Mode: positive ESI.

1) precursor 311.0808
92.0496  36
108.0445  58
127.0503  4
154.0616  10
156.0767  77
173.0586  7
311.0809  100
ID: Level 2: Sulfadimethoxine | C12H14N4O4S | [M+H]+ | COc1cc(NS(=O)(=O)c2ccc(N)cc2)nc(OC)n1 No standard was run, so an isomer is possible. Retention time: 7.0 min.
Peak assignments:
92.0496 = C6H6N+
108.0445 = C6H6NO+
127.0503 = C5H7N2O2+
154.0616 = C6H8N3O2+
156.0767 = C6H10N3O2+
311.0809 = precursor

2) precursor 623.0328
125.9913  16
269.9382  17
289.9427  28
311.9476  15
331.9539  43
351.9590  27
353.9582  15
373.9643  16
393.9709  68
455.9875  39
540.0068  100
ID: No annotation. Retention time: 7.6 min.

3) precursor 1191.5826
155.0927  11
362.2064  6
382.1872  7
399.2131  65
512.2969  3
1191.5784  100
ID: Unknown. Retention time: 8.0 min.

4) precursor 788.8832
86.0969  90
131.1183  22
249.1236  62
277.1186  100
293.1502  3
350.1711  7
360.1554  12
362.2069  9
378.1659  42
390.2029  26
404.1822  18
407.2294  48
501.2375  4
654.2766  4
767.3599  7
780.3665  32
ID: Unknown. Retention time: 8.5 min.

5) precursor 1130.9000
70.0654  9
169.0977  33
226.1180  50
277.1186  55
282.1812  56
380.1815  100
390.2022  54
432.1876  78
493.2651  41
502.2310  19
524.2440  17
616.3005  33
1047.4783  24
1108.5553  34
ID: No annotation. Retention time: 9.1 min.

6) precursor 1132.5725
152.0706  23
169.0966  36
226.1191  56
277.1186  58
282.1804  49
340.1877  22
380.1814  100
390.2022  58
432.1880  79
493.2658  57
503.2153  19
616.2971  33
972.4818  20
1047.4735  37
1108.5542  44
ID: No annotation. Retention time: 9.2 min.

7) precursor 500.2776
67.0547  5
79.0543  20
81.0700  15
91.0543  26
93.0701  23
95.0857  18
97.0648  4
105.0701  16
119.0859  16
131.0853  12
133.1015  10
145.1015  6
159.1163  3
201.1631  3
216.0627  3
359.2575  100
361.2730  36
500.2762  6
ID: Lipid: LPE 20:5 (C25H42NO7P, [M+H]+). Double-bond position and branching are not determined. Retention time: 11.6 min.
Peak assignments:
67.0547 = C5H7+
79.0543 = C6H7+
81.0700 = C6H9+
91.0543 = C7H7+
93.0701 = C7H9+
95.0857 = C7H11+
105.0701 = C8H9+
119.0859 = C9H11+
131.0853 = C10H11+
133.1015 = C10H13+
145.1015 = C11H13+
359.2575 = C23H35O3+
361.2730 = C23H37O3+
500.2762 = precursor

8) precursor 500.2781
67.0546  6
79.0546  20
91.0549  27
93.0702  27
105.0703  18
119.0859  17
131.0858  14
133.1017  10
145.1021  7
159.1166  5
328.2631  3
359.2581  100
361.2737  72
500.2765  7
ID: lysophosphatidylethanolamine; LPE 20:5; C25H42NO7P; [M+H]+. Double-bond position and branching are not determined. Retention time: 11.6 min.
Peak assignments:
67.0546 = C5H7+
79.0546 = C6H7+
91.0549 = C7H7+
93.0702 = C7H9+
105.0703 = C8H9+
119.0859 = C9H11+
131.0858 = C10H11+
133.1017 = C10H13+
145.1021 = C11H13+
159.1166 = C12H15+
359.2581 = C23H35O3+
361.2737 = C23H37O3+
500.2765 = precursor

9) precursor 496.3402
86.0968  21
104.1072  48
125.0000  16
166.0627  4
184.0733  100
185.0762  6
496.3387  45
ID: [M+H]+ of LPC 16:0, C24H50NO7P (rule-based lipid annotation). Retention time: 12.6 min.
Peak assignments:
86.0968 = C5H12N+
104.1072 = C5H14NO+
125.0000 = C2H6O4P+
166.0627 = C5H13NO3P+
184.0733 = C5H15NO4P+
496.3387 = precursor

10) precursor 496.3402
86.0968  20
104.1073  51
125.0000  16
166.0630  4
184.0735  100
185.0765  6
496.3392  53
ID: Fragments are those of a lysophosphatidylcholine. Mass fits LPC 16:0, C24H50NO7P, as [M+H]+. The spectrum gives chain length, not branching or attachment site. Retention time: 12.6 min.
Peak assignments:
86.0968 = C5H12N+
104.1073 = C5H14NO+
125.0000 = C2H6O4P+
166.0630 = C5H13NO3P+
184.0735 = C5H15NO4P+
496.3392 = precursor

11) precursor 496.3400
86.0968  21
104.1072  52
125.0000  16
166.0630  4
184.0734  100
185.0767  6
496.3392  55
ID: Fragments are those of a lysophosphatidylcholine. Mass fits LPC 16:0, C24H50NO7P, as [M+H]+. The spectrum gives chain length, not branching or attachment site. Retention time: 12.7 min.
Peak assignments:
86.0968 = C5H12N+
104.1072 = C5H14NO+
125.0000 = C2H6O4P+
184.0734 = C5H15NO4P+
496.3392 = precursor

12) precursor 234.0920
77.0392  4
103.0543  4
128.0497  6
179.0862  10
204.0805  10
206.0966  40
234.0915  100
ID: Likely formula C16H11NO ([M+H]+, ion C16H12NO+). Retention time: 12.8 min.
Possible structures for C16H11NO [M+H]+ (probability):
5,11-dihydrobenzo[b]carbazol-6-one, O=C1c2ccccc2Cc2c1[nH]c1ccccc21, p=24%
3-(2-benzofuran-1-yl)-1H-indole, c1ccc2c(-c3c[nH]c4ccccc34)occ2c1, p=3%
none of these, p=73%
Peak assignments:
77.0392 = C6H5+
103.0543 = C8H7+
128.0497 = C9H6N+
179.0862 = C14H11+
204.0805 = C15H10N+
206.0966 = C15H12N+
234.0915 = precursor

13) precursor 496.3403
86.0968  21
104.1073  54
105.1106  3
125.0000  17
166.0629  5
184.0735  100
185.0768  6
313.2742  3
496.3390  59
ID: LPC 16:0, C24H50NO7P, [M+H]+; lysophosphatidylcholine by its class-specific fragments. Retention time: 12.9 min.
Peak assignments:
86.0968 = C5H12N+
104.1073 = C5H14NO+
125.0000 = C2H6O4P+
166.0629 = C5H13NO3P+
184.0735 = C5H15NO4P+
496.3390 = precursor

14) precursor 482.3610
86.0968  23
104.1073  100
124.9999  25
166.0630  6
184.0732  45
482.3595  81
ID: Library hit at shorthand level: LPC O-16:0 | C24H52NO6P | [M+H]+. Retention time: 12.9 min.
Peak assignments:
86.0968 = C5H12N+
104.1073 = C5H14NO+
124.9999 = C2H6O4P+
166.0630 = C5H13NO3P+
184.0732 = C5H15NO4P+
482.3595 = precursor

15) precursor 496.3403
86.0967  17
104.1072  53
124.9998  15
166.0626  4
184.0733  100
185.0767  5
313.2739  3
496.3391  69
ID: Fragments are those of a lysophosphatidylcholine. Mass fits LPC 16:0, C24H50NO7P, as [M+H]+. Branching and the place of the chain on the backbone are not determined. Retention time: 12.9 min.
Peak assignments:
86.0967 = C5H12N+
104.1072 = C5H14NO+
124.9998 = C2H6O4P+
166.0626 = C5H13NO3P+
184.0733 = C5H15NO4P+
496.3391 = precursor

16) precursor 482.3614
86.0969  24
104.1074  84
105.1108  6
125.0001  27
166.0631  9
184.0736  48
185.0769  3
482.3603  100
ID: Lipid LPC O-16:0 (C24H52NO6P, [M+H]+), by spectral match. The spectrum gives chain length, not branching or attachment site. Retention time: 13.0 min.
Peak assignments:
86.0969 = C5H12N+
104.1074 = C5H14NO+
125.0001 = C2H6O4P+
166.0631 = C5H13NO3P+
184.0736 = C5H15NO4P+
482.3603 = precursor

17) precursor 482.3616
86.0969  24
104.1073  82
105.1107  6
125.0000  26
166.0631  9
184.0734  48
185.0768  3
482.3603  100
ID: Lipid LPC O-16:0 (C24H52NO6P, [M+H]+), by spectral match. Branching and the place of the chain on the backbone are not determined. Retention time: 13.0 min.
Peak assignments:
86.0969 = C5H12N+
104.1073 = C5H14NO+
125.0000 = C2H6O4P+
166.0631 = C5H13NO3P+
184.0734 = C5H15NO4P+
482.3603 = precursor

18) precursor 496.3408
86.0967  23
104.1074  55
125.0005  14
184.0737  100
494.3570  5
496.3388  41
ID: Lipid: LPC 16:0 (C24H50NO7P, [M+H]+). Retention time: 13.1 min.
Peak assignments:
86.0967 = C5H12N+
104.1074 = C5H14NO+
125.0005 = C2H6O4P+
184.0737 = C5H15NO4P+
496.3388 = precursor

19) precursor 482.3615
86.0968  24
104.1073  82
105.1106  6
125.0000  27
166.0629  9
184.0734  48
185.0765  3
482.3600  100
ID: Lipid LPC O-16:0 (C24H52NO6P, [M+H]+), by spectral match. Retention time: 13.2 min.
Peak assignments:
86.0968 = C5H12N+
104.1073 = C5H14NO+
125.0000 = C2H6O4P+
166.0629 = C5H13NO3P+
184.0734 = C5H15NO4P+
482.3600 = precursor

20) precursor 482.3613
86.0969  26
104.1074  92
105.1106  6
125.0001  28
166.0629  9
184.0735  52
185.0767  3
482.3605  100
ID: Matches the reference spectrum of LPC O-16:0: C24H52NO6P, ion [M+H]+. Retention time: 13.3 min.
Peak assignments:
86.0969 = C5H12N+
104.1074 = C5H14NO+
125.0001 = C2H6O4P+
166.0629 = C5H13NO3P+
184.0735 = C5H15NO4P+
482.3605 = precursor

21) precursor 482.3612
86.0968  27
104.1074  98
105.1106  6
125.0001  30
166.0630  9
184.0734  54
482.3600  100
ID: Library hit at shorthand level: LPC O-16:0 | C24H52NO6P | [M+H]+. Retention time: 13.3 min.
Peak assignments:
86.0968 = C5H12N+
104.1074 = C5H14NO+
125.0001 = C2H6O4P+
166.0630 = C5H13NO3P+
184.0734 = C5H15NO4P+
482.3600 = precursor

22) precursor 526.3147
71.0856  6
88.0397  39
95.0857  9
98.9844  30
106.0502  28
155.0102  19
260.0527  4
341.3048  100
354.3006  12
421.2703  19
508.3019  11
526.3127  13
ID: Level 3: C24H48NO9P | [M+H]+ | LPS 18:0 or isomer. Branching and the place of the chain on the backbone are not determined. Retention time: 13.4 min.
Peak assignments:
95.0857 = C7H11+
98.9844 = H4O4P+
106.0502 = C3H8NO3+
155.0102 = C3H8O5P+
341.3048 = C21H41O3+
354.3006 = C21H40NO3+
421.2703 = C21H42O6P+
526.3127 = precursor

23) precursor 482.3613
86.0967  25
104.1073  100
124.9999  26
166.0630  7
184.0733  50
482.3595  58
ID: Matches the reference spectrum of LPC O-16:0: C24H52NO6P, ion [M+H]+. Branching and the place of the chain on the backbone are not determined. Retention time: 13.5 min.
Peak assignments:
86.0967 = C5H12N+
104.1073 = C5H14NO+
124.9999 = C2H6O4P+
166.0630 = C5H13NO3P+
184.0733 = C5H15NO4P+
482.3595 = precursor

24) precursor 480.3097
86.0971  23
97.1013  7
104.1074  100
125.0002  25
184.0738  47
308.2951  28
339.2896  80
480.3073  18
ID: The ion is C23H47NO7P+. Class: Glycerophospholipids. Retention time: 13.6 min.
Peak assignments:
86.0971 = C5H12N+
97.1013 = C7H13+
104.1074 = C5H14NO+
125.0002 = C2H6O4P+
184.0738 = C5H15NO4P+
308.2951 = C20H38NO+
339.2896 = C21H39O3+
480.3073 = precursor

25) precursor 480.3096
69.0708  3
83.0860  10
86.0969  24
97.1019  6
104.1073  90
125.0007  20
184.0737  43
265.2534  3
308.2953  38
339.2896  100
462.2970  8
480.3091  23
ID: The ion is C23H47NO7P+. Retention time: 13.6 min.
Peak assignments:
83.0860 = C6H11+
86.0969 = C5H12N+
97.1019 = C7H13+
104.1073 = C5H14NO+
125.0007 = C2H6O4P+
184.0737 = C5H15NO4P+
308.2953 = C20H38NO+
339.2896 = C21H39O3+
462.2970 = C23H45NO6P+
480.3091 = precursor

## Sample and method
Organism: Orbicella faveolata
Mass spectrometer: impact II
Preparation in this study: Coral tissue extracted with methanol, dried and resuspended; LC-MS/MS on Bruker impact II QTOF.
Run details: setting: Sand; time: Summer; material: coral tissue extract; health: healthy (SCTLD absent)
Title: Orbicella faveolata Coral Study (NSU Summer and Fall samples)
